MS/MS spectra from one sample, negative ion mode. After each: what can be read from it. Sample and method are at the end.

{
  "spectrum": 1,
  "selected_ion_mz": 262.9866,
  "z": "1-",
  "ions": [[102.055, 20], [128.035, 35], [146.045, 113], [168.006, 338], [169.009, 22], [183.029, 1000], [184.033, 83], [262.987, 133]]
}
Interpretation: Likely formula C8H8O8S ([M-H]-, ion C8H7O8S-). Class: Benzene and substituted derivatives. Collision energy 25.
Ranked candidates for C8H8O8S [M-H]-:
  3-hydroxy-5-methoxy-4-(sulfooxy)benzoic acid, COc1cc(C(=O)O)cc(O)c1OS(=O)(=O)O: 0.30
  Methylgallic O-sulfate, COc1c(O)cc(C(=O)O)cc1OS(=O)(=O)O: 0.19
  4-hydroxy-3-methoxy-5-sulfooxybenzoic acid, COc1cc(C(=O)O)cc(OS(=O)(=O)O)c1O: 0.11
  not listed: 0.40
Annotated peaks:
  262.987: C8H7O8S- precursor
  183.029: C8H7O5-
  168.006: C7H4O5-•

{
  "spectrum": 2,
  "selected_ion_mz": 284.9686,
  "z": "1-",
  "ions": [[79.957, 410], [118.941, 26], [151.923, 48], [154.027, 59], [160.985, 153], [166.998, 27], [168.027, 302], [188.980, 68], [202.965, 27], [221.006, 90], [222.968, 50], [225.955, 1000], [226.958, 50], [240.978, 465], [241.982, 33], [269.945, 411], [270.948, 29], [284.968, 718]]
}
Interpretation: Ion formula C8H6NaO8S-; adduct and structure open. Class: Benzene and substituted derivatives. Another ion of the same compound would help confirm this. Collision energy 25.
Annotated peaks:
  284.968: C8H6NaO8S- precursor
  240.978: C7H6NaO6S-
  222.968: C7H4NaO5S-
  221.006: C8H6NaO6-

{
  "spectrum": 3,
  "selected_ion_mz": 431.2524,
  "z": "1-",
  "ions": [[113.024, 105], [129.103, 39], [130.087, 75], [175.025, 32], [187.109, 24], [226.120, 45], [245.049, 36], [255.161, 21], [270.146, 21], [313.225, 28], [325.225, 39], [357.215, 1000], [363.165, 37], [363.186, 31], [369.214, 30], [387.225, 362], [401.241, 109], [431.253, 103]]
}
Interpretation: Ion formula C19H35N4O7-; adduct and structure open. Collision energy 25.
Annotated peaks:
  431.253: C19H35N4O7- precursor
  401.241: C18H33N4O6-
  387.225: C17H31N4O6-
  357.215: C16H29N4O5-
  226.120: C10H16N3O3-
  130.087: C6H12NO2-
  113.024: C5H5O3-

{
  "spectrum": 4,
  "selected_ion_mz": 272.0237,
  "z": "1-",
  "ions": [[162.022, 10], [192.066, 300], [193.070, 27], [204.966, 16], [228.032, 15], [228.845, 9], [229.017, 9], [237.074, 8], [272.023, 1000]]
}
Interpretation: Ion formula probably C10H10NO6S-. Collision energy 10.
Annotated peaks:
  272.023: C10H10NO6S- precursor
  228.032: C9H10NO4S-
  192.066: C10H10NO3-

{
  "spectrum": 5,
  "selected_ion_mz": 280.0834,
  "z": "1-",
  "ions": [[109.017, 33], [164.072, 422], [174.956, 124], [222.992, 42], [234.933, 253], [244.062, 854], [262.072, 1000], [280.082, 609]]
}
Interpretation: Likely formula C13H15NO6 ([M-H]-, ion C13H14NO6-). Class: Carboxylic acids and derivatives. Collision energy 10.
Ranked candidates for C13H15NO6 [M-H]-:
  O=C(O)CC(O)C(=O)NC(Cc1ccccc1)C(=O)O (in silico): 0.11
  O=C(CC(O)C(=O)O)NC(Cc1ccccc1)C(=O)O (in silico): 0.06
  not listed: 0.83
Annotated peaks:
  280.082: C13H14NO6- precursor
  262.072: C13H12NO5-
  244.062: C13H10NO4-
  164.072: C9H10NO2-

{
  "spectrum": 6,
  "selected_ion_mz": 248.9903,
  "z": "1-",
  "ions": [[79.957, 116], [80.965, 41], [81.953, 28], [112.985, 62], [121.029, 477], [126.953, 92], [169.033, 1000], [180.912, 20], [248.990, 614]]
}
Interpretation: Likely formula C8H10O5S2 ([M-H]-, ion C8H9O5S2-). Class: Organic sulfuric acids and derivatives. Collision energy 25.
Annotated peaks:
  248.990: C8H9O5S2- precursor
  169.033: C8H9O2S-
  126.953: CH3O3S2-
  121.029: C7H5O2-
  80.965: HO3S-

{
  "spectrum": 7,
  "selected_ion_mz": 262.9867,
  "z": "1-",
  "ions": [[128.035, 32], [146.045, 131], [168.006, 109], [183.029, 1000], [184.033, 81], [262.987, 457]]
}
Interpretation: Likely formula C8H8O8S ([M-H]-, ion C8H7O8S-). Class: Benzene and substituted derivatives. Collision energy 20.
Ranked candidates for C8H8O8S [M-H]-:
  3-hydroxy-5-methoxy-4-(sulfooxy)benzoic acid, COc1cc(C(=O)O)cc(O)c1OS(=O)(=O)O: 0.30
  Methylgallic O-sulfate, COc1c(O)cc(C(=O)O)cc1OS(=O)(=O)O: 0.19
  4-hydroxy-3-methoxy-5-sulfooxybenzoic acid, COc1cc(C(=O)O)cc(OS(=O)(=O)O)c1O: 0.11
  not listed: 0.40
Annotated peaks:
  262.987: C8H7O8S- precursor
  183.029: C8H7O5-
  168.006: C7H4O5-•

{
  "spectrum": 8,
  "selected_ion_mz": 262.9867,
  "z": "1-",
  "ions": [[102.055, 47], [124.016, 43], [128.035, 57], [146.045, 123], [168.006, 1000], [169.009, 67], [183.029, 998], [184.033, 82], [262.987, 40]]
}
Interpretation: Likely formula C8H8O8S ([M-H]-, ion C8H7O8S-). Class: Benzene and substituted derivatives. Collision energy 30.
Ranked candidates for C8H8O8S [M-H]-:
  3-hydroxy-5-methoxy-4-(sulfooxy)benzoic acid, COc1cc(C(=O)O)cc(O)c1OS(=O)(=O)O: 0.30
  Methylgallic O-sulfate, COc1c(O)cc(C(=O)O)cc1OS(=O)(=O)O: 0.19
  4-hydroxy-3-methoxy-5-sulfooxybenzoic acid, COc1cc(C(=O)O)cc(OS(=O)(=O)O)c1O: 0.11
  not listed: 0.40
Annotated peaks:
  262.987: C8H7O8S- precursor
  183.029: C8H7O5-
  168.006: C7H4O5-•

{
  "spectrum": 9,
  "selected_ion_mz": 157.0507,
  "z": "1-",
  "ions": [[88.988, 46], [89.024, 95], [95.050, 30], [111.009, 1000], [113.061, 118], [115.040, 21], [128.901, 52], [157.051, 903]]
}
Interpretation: Ion formula C7H9O4-; adduct and structure open. Collision energy 10.
Annotated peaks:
  157.051: C7H9O4- precursor
  113.061: C6H9O2-
  111.009: C5H3O3-
  89.024: C3H5O3-
  88.988: C2HO4-

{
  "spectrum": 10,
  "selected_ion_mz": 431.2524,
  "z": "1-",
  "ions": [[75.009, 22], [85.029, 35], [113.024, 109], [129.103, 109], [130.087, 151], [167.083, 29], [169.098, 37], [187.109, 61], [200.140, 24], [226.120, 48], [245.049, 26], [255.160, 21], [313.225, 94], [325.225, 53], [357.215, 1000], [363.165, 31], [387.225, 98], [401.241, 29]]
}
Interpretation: Ion formula C19H35N4O7-; adduct and structure open. Collision energy 30.
Annotated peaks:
  387.225: C17H31N4O6-
  357.215: C16H29N4O5-
  313.225: C15H29N4O3-
  226.120: C10H16N3O3-
  187.109: C8H15N2O3-
  130.087: C6H12NO2-
  129.103: C6H13N2O-
  113.024: C5H5O3-

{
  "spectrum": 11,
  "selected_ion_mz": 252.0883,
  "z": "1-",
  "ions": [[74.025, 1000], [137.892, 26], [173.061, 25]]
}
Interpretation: Ion formula probably C12H14NO5-. Collision energy 30.
Annotated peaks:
  74.025: C2H4NO2-

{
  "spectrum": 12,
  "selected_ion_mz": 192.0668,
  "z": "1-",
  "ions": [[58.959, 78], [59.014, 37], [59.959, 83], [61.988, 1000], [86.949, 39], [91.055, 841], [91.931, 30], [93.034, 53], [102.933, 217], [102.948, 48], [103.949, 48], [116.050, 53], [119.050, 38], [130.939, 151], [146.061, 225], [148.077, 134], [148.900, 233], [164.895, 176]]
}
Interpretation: Ion formula C10H10NO3-; adduct and structure open. Possibly formed in the source. Collision energy 40.
Annotated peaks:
  148.077: C9H10NO-
  146.061: C9H8NO-
  116.050: C8H6N-
  93.034: C6H5O-
  91.055: C7H7-

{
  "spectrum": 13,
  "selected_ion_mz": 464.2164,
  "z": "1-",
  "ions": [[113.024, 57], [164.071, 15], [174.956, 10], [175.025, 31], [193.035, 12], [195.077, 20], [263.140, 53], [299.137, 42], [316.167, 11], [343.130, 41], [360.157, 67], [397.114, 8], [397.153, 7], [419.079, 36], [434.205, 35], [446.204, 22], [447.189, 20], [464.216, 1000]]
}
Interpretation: Likely formula C21H31N5O7 ([M-H]-, ion C21H30N5O7-). Class: Polypeptides. Collision energy 20.
Ranked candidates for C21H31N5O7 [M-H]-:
  CC(C)C(NC(=O)C(CC(N)=O)NC(=O)C(N)CO)C(=O)NC(Cc1ccccc1)C(=O)O (in silico): 0.10
  not listed: 0.90
Annotated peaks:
  464.216: C21H30N5O7- precursor
  447.189: C21H27N4O7-
  446.204: C21H28N5O6-
  434.205: C20H28N5O6-
  397.153: C20H21N4O5-
  360.157: C18H22N3O5-
  343.130: C18H19N2O5-
  316.167: C17H22N3O3-
  299.137: C12H19N4O5-
  263.140: C14H19N2O3-
  195.077: C9H11N2O3-
  193.035: C6H9O7-
  175.025: C6H7O6-
  164.071: C9H10NO2-
  113.024: C5H5O3-

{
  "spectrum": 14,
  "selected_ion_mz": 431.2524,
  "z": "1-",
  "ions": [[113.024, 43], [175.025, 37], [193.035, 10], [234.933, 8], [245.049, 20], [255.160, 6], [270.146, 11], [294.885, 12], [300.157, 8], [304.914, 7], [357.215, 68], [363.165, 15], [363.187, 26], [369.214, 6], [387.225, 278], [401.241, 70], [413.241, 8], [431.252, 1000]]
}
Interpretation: Ion formula C19H35N4O7-; adduct and structure open. Collision energy 15.
Annotated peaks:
  431.252: C19H35N4O7- precursor
  401.241: C18H33N4O6-
  387.225: C17H31N4O6-
  363.187: C14H27N4O7-
  357.215: C16H29N4O5-
  113.024: C5H5O3-

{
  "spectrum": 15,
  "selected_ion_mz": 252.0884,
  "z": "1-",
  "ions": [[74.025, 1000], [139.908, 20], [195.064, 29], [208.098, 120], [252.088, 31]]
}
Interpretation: Ion formula probably C12H14NO5-. Class: Carboxylic acids and derivatives. Collision energy 20.
Annotated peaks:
  252.088: C12H14NO5- precursor
  208.098: C11H14NO3-
  74.025: C2H4NO2-

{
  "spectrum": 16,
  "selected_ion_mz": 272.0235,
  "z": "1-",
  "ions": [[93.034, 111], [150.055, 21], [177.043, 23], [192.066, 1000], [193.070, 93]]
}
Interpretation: Ion formula C10H10NO6S-; adduct and structure open. Collision energy 30.
Annotated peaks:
  192.066: C10H10NO3-
  93.034: C6H5O-

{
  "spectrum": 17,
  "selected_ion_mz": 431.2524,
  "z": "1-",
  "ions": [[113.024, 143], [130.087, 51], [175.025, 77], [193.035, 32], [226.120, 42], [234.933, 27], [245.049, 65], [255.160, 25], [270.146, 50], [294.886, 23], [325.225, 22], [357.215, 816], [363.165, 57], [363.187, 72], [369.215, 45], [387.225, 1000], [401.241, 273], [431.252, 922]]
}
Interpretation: Ion formula C19H35N4O7-; adduct and structure open. Collision energy 20.
Annotated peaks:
  431.252: C19H35N4O7- precursor
  401.241: C18H33N4O6-
  387.225: C17H31N4O6-
  369.215: C17H29N4O5-
  363.187: C14H27N4O7-
  357.215: C16H29N4O5-
  270.146: C12H20N3O4-
  226.120: C10H16N3O3-
  130.087: C6H12NO2-
  113.024: C5H5O3-

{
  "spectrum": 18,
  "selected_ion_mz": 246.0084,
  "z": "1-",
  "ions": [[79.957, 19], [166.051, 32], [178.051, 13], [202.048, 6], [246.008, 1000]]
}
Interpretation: Ion formula C8H8NO6S-; adduct and structure open. Collision energy 10.
Annotated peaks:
  246.008: C8H8NO6S- precursor
  166.051: C8H8NO3-

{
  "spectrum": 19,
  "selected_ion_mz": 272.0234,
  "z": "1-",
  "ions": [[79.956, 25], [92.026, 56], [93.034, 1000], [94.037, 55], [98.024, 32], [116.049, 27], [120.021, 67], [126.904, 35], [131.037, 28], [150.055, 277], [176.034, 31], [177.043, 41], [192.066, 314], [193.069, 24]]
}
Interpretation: Ion formula C10H10NO6S-; adduct and structure open. Collision energy 50.
Annotated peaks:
  192.066: C10H10NO3-
  150.055: C8H8NO2-
  93.034: C6H5O-

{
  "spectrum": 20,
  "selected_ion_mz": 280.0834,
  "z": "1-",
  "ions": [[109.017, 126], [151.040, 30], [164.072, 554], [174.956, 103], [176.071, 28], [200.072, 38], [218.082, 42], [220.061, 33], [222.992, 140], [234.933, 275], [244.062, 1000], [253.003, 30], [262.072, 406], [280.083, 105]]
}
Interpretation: Likely formula C13H15NO6 ([M-H]-, ion C13H14NO6-). Class: Carboxylic acids and derivatives. Collision energy 15.
Ranked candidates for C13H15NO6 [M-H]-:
  O=C(O)CC(O)C(=O)NC(Cc1ccccc1)C(=O)O (in silico): 0.11
  O=C(CC(O)C(=O)O)NC(Cc1ccccc1)C(=O)O (in silico): 0.06
  not listed: 0.83
Annotated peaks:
  280.083: C13H14NO6- precursor
  262.072: C13H12NO5-
  244.062: C13H10NO4-
  218.082: C12H12NO3-
  164.072: C9H10NO2-
  109.017: C5H3NO2-•

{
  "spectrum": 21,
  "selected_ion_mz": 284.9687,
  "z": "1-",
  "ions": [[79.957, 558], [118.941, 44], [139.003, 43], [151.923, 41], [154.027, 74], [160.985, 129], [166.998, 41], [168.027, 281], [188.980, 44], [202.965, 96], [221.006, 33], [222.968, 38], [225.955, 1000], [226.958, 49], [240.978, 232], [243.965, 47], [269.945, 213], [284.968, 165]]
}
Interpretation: Ion formula C8H6NaO8S-; adduct and structure open. Class: Benzene and substituted derivatives. Another ion of the same compound would help confirm this. Collision energy 30.
Annotated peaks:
  284.968: C8H6NaO8S- precursor
  240.978: C7H6NaO6S-

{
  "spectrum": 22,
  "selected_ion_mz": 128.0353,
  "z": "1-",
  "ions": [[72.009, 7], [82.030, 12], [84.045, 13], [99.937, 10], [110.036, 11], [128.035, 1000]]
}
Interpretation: Ion formula C5H6NO3-; adduct and structure open. Collision energy 20.
Annotated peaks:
  128.035: C5H6NO3- precursor
  84.045: C4H6NO-
  82.030: C4H4NO-
  72.009: C2H2NO2-

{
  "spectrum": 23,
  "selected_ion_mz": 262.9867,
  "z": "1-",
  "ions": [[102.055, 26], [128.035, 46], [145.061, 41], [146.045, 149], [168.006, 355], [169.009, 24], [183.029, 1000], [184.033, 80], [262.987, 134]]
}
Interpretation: Likely formula C8H8O8S ([M-H]-, ion C8H7O8S-). Class: Benzene and substituted derivatives. Collision energy 25.
Ranked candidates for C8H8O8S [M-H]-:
  3-hydroxy-5-methoxy-4-(sulfooxy)benzoic acid, COc1cc(C(=O)O)cc(O)c1OS(=O)(=O)O: 0.30
  Methylgallic O-sulfate, COc1c(O)cc(C(=O)O)cc1OS(=O)(=O)O: 0.19
  4-hydroxy-3-methoxy-5-sulfooxybenzoic acid, COc1cc(C(=O)O)cc(OS(=O)(=O)O)c1O: 0.11
  not listed: 0.40
Annotated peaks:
  262.987: C8H7O8S- precursor
  183.029: C8H7O5-
  168.006: C7H4O5-•

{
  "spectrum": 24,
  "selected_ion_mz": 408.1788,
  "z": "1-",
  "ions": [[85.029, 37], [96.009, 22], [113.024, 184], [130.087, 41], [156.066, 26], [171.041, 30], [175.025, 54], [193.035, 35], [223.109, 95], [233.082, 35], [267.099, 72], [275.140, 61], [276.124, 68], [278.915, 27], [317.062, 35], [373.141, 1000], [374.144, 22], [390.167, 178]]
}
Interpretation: Likely formula C19H27N3O7 ([M-H]-, ion C19H26N3O7-). Class: Polypeptides. Collision energy 25.
Annotated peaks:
  390.167: C19H24N3O6-
  373.141: C19H21N2O6-
  276.124: C15H18NO4-
  275.140: C15H19N2O3-
  267.099: C12H15N2O5-
  223.109: C11H15N2O3-
  175.025: C6H7O6-
  130.087: C6H12NO2-
  113.024: C5H5O3-

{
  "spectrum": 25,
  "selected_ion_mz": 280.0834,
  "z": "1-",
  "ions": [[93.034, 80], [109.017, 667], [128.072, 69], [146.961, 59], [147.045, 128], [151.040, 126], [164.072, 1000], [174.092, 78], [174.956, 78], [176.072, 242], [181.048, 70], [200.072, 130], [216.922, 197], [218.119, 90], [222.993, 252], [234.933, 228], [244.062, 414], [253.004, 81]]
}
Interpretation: Likely formula C13H15NO6 ([M-H]-, ion C13H14NO6-). Class: Carboxylic acids and derivatives. Collision energy 25.
Ranked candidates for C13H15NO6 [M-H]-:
  O=C(O)CC(O)C(=O)NC(Cc1ccccc1)C(=O)O (in silico): 0.12
  O=C(CC(O)C(=O)O)NC(Cc1ccccc1)C(=O)O (in silico): 0.07
  not listed: 0.81
Annotated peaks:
  244.062: C13H10NO4-
  200.072: C12H10NO2-
  176.072: C10H10NO2-
  174.092: C11H12NO-
  164.072: C9H10NO2-
  151.040: C8H7O3-
  147.045: C9H7O2-
  128.072: C6H10NO2-
  109.017: C5H3NO2-•
  93.034: C6H5O-

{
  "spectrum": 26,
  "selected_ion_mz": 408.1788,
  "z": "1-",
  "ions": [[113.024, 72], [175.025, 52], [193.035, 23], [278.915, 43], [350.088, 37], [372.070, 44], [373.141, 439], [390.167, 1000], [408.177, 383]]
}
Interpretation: Likely formula C19H27N3O7 ([M-H]-, ion C19H26N3O7-). Class: Polypeptides. Collision energy 15.
Annotated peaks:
  408.177: C19H26N3O7- precursor
  390.167: C19H24N3O6-
  373.141: C19H21N2O6-
  175.025: C6H7O6-
  113.024: C5H5O3-

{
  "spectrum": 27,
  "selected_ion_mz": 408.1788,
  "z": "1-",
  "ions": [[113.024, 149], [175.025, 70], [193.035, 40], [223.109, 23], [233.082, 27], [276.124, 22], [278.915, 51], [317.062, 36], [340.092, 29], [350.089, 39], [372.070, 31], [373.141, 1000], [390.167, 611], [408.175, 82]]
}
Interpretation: Likely formula C19H27N3O7 ([M-H]-, ion C19H26N3O7-). Class: Polypeptides. Collision energy 20.
Annotated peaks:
  408.175: C19H26N3O7- precursor
  390.167: C19H24N3O6-
  373.141: C19H21N2O6-
  175.025: C6H7O6-
  113.024: C5H5O3-

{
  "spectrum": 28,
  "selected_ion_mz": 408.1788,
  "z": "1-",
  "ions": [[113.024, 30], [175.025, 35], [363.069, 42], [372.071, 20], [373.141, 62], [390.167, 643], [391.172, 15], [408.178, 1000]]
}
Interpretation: Likely formula C19H27N3O7 ([M-H]-, ion C19H26N3O7-). Class: Polypeptides. Collision energy 10.
Annotated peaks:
  408.178: C19H26N3O7- precursor
  390.167: C19H24N3O6-
  373.141: C19H21N2O6-
  175.025: C6H7O6-
  113.024: C5H5O3-

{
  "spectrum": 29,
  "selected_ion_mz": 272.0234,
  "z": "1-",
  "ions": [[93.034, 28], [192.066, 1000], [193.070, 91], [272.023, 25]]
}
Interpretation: Ion formula C10H10NO6S-; adduct and structure open. Collision energy 25.
Annotated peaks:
  272.023: C10H10NO6S- precursor
  192.066: C10H10NO3-

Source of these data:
Species named by the depositors: Homo sapiens
Title: Recurrent unidentified spectra of human urine (consensus spectra)
